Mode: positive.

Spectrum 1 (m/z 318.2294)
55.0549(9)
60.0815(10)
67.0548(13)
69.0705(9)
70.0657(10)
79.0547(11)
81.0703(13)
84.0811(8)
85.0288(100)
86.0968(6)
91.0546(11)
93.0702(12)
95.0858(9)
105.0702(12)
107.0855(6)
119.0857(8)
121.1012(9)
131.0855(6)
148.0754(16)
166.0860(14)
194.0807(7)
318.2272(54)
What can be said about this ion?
CAR 9:0;O, C16H31NO5, [M+H]+; acylcarnitine by its class-specific fragments. Only the carbons, unsaturation and extra oxygens of the chain are known. Retention 148 s.
Assigned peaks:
- 318.2272 = precursor
- 166.0860 = C9H12NO2+
- 148.0754 = C9H10NO+
- 131.0855 = C10H11+
- 121.1012 = C9H13+
- 119.0857 = C9H11+
- 107.0855 = C8H11+
- 105.0702 = C8H9+
- 95.0858 = C7H11+
- 93.0702 = C7H9+
- 91.0546 = C7H7+
- 86.0968 = C5H12N+
- 85.0288 = C4H5O2+
- 84.0811 = C5H10N+
- 81.0703 = C6H9+
- 79.0547 = C6H7+
- 70.0657 = C4H8N+
- 69.0705 = C5H9+
- 67.0548 = C5H7+
- 60.0815 = C3H10N+
- 55.0549 = C4H7+

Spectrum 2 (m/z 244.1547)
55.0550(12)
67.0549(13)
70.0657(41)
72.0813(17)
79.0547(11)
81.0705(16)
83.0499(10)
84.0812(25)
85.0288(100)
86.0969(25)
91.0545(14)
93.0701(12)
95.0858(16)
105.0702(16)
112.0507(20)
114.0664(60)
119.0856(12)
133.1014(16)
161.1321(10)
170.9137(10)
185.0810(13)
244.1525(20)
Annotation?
Level 3: CAR 5:1 | C12H21NO4 | [M+H]+. Retention 106 s.
Assigned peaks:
- 244.1525 = precursor
- 185.0810 = C9H13O4+ (C3H9N lost)
- 133.1014 = C10H13+
- 119.0856 = C9H11+
- 105.0702 = C8H9+
- 95.0858 = C7H11+
- 93.0701 = C7H9+
- 91.0545 = C7H7+
- 86.0969 = C5H12N+
- 85.0288 = C4H5O2+
- 84.0812 = C5H10N+
- 83.0499 = C5H7O+
- 81.0705 = C6H9+
- 79.0547 = C6H7+
- 72.0813 = C4H10N+
- 70.0657 = C4H8N+
- 67.0549 = C5H7+
- 55.0550 = C4H7+

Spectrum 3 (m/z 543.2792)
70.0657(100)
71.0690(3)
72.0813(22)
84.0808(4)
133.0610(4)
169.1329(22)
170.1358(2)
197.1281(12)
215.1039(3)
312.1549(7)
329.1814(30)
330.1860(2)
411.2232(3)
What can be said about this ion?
Likely formula C23H38N6O9 ([M+H]+, ion C23H39N6O9+). Likely class: Polypeptides. (p = 0.99). Retention 112 s.
Chance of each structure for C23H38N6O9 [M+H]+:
- CC(C)C(N)C(=O)NC(CC(=O)O)C(=O)N1CCCC1C(=O)NC(C(=O)NC(CC(N)=O)C(=O)O)C(C)C (in silico) 0.20
- none of these 0.80
Assigned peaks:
- 197.1281 = C10H17N2O2+
- 72.0813 = C4H10N+
- 70.0657 = C4H8N+

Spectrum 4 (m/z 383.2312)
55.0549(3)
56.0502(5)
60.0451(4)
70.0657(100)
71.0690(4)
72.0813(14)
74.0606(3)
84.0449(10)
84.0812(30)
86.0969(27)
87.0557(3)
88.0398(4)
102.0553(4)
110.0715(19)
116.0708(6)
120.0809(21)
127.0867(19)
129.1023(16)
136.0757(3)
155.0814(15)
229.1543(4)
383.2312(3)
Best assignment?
Likely formula C18H30N4O5 ([M+H]+, ion C18H31N4O5+). Likely class: Polypeptides. (p = 0.96). Retention 134 s.
Assigned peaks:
- 383.2312 = precursor
- 155.0814 = C7H11N2O2+
- 129.1023 = C6H13N2O+
- 127.0867 = C6H11N2O+
- 120.0809 = C8H10N+
- 116.0708 = C5H10NO2+
- 110.0715 = C5H8N3+
- 102.0553 = C4H8NO2+
- 86.0969 = C5H12N+
- 84.0812 = C5H10N+
- 84.0449 = C4H6NO+
- 72.0813 = C4H10N+
- 70.0657 = C4H8N+
- 60.0451 = C2H6NO+
- 56.0502 = C3H6N+

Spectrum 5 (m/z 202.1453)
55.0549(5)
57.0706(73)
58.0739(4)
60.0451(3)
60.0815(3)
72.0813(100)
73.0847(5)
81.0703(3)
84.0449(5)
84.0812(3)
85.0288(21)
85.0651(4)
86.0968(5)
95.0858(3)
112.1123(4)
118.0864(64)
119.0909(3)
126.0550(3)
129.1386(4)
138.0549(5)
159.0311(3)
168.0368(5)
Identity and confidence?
Likely formula C10H19NO3 ([M+H]+, ion C10H20NO3+). Likely class: Carboxylic acids and derivatives. (p = 0.95). Retention 146 s.
Chance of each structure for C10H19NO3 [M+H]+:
- 3-methyl-2-(2-methylbutanoylamino)butanoic acid, CCC(C)C(=O)NC(C(=O)O)C(C)C (in silico) 0.07
- CC(C)CC(=O)NC(C(=O)O)C(C)C 0.04
- none of these 0.89
Assigned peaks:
- 118.0864 = C5H12NO2+ (C5H8O lost)
- 112.1123 = C7H14N+ (C3H6O3 lost)
- 86.0968 = C5H12N+
- 85.0651 = C5H9O+
- 85.0288 = C4H5O2+
- 84.0449 = C4H6NO+
- 72.0813 = C4H10N+
- 57.0706 = C4H9+
- 55.0549 = C4H7+

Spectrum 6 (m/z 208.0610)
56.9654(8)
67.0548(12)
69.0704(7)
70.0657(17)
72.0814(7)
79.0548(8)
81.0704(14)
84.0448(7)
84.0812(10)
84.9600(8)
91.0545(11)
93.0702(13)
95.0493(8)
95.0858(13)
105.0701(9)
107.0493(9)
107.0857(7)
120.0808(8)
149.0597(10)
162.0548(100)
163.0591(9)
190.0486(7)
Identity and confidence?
Likely formula C10H9NO4 ([M+H]+, ion C10H10NO4+). (p = 0.91). Retention 117 s.
Chance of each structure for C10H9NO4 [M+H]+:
- 2-(6-hydroxy-2-oxo-1,3-dihydroindol-3-yl)acetic acid, O=C(O)CC1C(=O)Nc2cc(O)ccc21 0.23
- 2-(5-hydroxy-2-oxo-1,3-dihydroindol-3-yl)acetic acid, O=C(O)CC1C(=O)Nc2ccc(O)cc21 (in silico) 0.08
- none of these 0.69
Assigned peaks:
- 162.0548 = C9H8NO2+ (CH2O2 lost)
- 149.0597 = C9H9O2+ (CHNO2 lost)
- 120.0808 = C8H10N+ (C2O4 lost)
- 107.0493 = C7H7O+
- 105.0701 = C8H9+
- 95.0493 = C6H7O+
- 93.0702 = C7H9+
- 91.0545 = C7H7+
- 84.0448 = C4H6NO+
- 79.0548 = C6H7+
- 67.0548 = C5H7+

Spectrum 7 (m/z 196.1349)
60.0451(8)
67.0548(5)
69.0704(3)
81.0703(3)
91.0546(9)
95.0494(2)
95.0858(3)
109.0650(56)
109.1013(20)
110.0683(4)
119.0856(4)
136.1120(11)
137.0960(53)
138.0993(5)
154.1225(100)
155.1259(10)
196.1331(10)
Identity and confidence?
The ion is C11H18NO2+. (p = 1.00). Retention 143 s.
Assigned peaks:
- 196.1331 = precursor
- 154.1225 = C9H16NO+ (C2H2O lost)
- 137.0960 = C9H13O+ (C2H5NO lost)
- 136.1120 = C9H14N+ (C2H4O2 lost)
- 109.1013 = C8H13+ (C3H5NO2 lost)
- 109.0650 = C7H9O+ (C4H9NO lost)
- 91.0546 = C7H7+
- 67.0548 = C5H7+
- 60.0451 = C2H6NO+

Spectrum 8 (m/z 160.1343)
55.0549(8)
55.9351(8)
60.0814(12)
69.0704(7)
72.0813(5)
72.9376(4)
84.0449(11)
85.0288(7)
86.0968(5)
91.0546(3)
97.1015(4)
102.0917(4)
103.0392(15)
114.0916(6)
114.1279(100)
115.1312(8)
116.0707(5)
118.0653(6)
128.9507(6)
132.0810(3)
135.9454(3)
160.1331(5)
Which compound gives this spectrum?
The ion is C8H18NO2+. Likely class: Carboxylic acids and derivatives. (p = 0.92). Retention 134 s.
Assigned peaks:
- 160.1331 = precursor
- 116.0707 = C5H10NO2+ (C3H8 lost)
- 114.1279 = C7H16N+ (CH2O2 lost)
- 114.0916 = C6H12NO+ (C2H6O lost)
- 102.0917 = C5H12NO+ (C3H6O lost)
- 86.0968 = C5H12N+ (C3H6O2 lost)
- 85.0288 = C4H5O2+ (C4H13N lost)
- 84.0449 = C4H6NO+ (C4H12O lost)
- 72.0813 = C4H10N+ (C4H8O2 lost)
- 69.0704 = C5H9+ (C3H9NO2 lost)
- 60.0814 = C3H10N+
- 55.0549 = C4H7+

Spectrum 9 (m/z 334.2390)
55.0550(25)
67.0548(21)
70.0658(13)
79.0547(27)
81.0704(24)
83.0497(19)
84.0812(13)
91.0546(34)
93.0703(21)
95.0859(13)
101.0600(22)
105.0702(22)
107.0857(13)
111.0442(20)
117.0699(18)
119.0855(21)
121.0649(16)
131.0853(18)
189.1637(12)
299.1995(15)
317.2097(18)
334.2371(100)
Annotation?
The ion is C20H32NO3+. (p = 0.93). Retention 149 s.
Assigned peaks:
- 334.2371 = precursor
- 189.1637 = C14H21+
- 131.0853 = C10H11+
- 121.0649 = C8H9O+
- 119.0855 = C9H11+
- 117.0699 = C9H9+
- 111.0442 = C6H7O2+
- 107.0857 = C8H11+
- 105.0702 = C8H9+
- 101.0600 = C5H9O2+
- 95.0859 = C7H11+
- 93.0703 = C7H9+
- 91.0546 = C7H7+
- 83.0497 = C5H7O+
- 81.0704 = C6H9+
- 79.0547 = C6H7+
- 67.0548 = C5H7+
- 55.0550 = C4H7+

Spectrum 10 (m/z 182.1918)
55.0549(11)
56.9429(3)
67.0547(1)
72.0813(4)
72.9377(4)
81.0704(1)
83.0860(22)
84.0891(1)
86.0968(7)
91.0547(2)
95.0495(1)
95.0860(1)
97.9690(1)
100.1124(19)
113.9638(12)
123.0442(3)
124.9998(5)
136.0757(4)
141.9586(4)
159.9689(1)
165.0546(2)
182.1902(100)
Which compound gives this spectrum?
The ion is C12H24N+. Likely class: Organonitrogen compounds. (p = 1.00). Retention 142 s.
Assigned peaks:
- 182.1902 = precursor
- 100.1124 = C6H14N+ (C6H10 lost)
- 95.0860 = C7H11+ (C5H13N lost)
- 86.0968 = C5H12N+ (C7H12 lost)
- 83.0860 = C6H11+ (C6H13N lost)
- 81.0704 = C6H9+
- 72.0813 = C4H10N+
- 67.0547 = C5H7+
- 55.0549 = C4H7+

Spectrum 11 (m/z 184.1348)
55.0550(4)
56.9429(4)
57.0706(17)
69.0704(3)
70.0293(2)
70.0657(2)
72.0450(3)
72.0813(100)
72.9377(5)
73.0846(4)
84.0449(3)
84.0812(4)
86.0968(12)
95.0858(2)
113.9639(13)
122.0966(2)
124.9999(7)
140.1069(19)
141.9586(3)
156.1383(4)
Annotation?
The ion is C10H18NO2+. (p = 0.92). Retention 139 s.
Assigned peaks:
- 140.1069 = C8H14NO+ (C2H4O lost)
- 86.0968 = C5H12N+ (C5H6O2 lost)
- 72.0813 = C4H10N+
- 57.0706 = C4H9+

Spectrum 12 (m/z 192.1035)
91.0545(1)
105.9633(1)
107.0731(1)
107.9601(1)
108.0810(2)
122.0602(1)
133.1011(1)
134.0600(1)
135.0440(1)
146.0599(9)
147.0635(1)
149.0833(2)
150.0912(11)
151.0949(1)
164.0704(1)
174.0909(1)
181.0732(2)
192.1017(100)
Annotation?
The ion is C11H14NO2+. (p = 1.00). Retention 135 s.
Assigned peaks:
- 192.1017 = precursor
- 174.0909 = C11H12NO+ (H2O lost)
- 164.0704 = C9H10NO2+ (C2H4 lost)
- 150.0912 = C9H12NO+ (C2H2O lost)
- 149.0833 = C9H11NO+•
- 146.0599 = C9H8NO+ (C2H6O lost)
- 135.0440 = C8H7O2+ (C3H7N lost)
- 134.0600 = C8H8NO+ (C3H6O lost)
- 133.1011 = C10H13+ (CHNO2 lost)
- 122.0602 = C7H8NO+ (C4H6O lost)
- 108.0810 = C7H10N+ (C4H4O2 lost)
- 91.0545 = C7H7+

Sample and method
Organism: Mus musculus
MS platform: Q Exactive Plus
Sample metadata: time: 10 days of treatment; treatment: carnitine; material: large intestine tissue; health: acute Chagas disease (T. cruzi infected); intestine segment position: C
Dataset: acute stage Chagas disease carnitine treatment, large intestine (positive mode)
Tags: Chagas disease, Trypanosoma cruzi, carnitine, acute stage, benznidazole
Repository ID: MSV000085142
